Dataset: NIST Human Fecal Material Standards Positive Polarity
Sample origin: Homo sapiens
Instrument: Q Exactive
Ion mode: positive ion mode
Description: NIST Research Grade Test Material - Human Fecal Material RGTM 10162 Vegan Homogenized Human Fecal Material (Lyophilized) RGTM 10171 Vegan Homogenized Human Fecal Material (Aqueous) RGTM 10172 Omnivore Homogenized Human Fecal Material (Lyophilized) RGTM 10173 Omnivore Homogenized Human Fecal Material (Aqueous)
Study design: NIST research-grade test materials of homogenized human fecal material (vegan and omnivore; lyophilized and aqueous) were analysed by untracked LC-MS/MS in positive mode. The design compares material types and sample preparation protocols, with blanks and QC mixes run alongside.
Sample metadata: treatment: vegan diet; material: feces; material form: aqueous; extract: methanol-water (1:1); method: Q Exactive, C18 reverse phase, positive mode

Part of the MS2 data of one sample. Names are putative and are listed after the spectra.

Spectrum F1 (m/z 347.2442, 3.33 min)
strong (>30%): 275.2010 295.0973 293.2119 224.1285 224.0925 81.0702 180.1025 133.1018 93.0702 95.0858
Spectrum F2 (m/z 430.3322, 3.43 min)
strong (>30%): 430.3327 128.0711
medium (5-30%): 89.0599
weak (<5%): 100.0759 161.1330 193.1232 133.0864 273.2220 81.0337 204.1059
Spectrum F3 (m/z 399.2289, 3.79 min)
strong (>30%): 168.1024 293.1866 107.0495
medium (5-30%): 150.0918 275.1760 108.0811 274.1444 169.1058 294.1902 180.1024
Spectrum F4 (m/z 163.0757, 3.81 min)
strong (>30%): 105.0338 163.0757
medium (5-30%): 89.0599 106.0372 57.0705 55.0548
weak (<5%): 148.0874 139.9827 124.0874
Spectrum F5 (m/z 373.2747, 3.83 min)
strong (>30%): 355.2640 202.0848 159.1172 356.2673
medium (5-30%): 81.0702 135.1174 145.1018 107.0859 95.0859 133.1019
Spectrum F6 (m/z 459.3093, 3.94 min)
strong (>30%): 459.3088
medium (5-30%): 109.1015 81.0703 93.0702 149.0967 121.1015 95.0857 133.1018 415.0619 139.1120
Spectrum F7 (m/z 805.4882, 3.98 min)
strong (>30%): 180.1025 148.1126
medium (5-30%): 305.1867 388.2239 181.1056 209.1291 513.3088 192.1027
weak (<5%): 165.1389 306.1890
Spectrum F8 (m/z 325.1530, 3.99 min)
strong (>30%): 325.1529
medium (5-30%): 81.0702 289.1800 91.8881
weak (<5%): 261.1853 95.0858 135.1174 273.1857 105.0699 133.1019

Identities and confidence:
F1 (347.2442): C18H35O6+; most likely C18H34O6 as [M+H]+. No structure assigned.
F2 (430.3322): Ion formula C27H44NO3+; adduct and structure open.
F3 (399.2289): C23H31N2O4+; most likely C23H30N2O4 as [M+H]+. No structure assigned.
F4 (163.0757): Ion formula C10H11O2+; adduct and structure open. Possibly formed in the source.
F5 (373.2747): Ion formula C24H37O3+; adduct and structure open.
F6 (459.3093): C26H44NaO5+; most likely C26H44O5 as [M+Na]+. No structure assigned. This ion alone may not settle the call.
F7 (805.4882): Unknown.
F8 (325.1530): C17H22N2NaO3+; most likely C17H22N2O3 as [M+Na]+. No structure assigned. This ion alone may not settle the call.
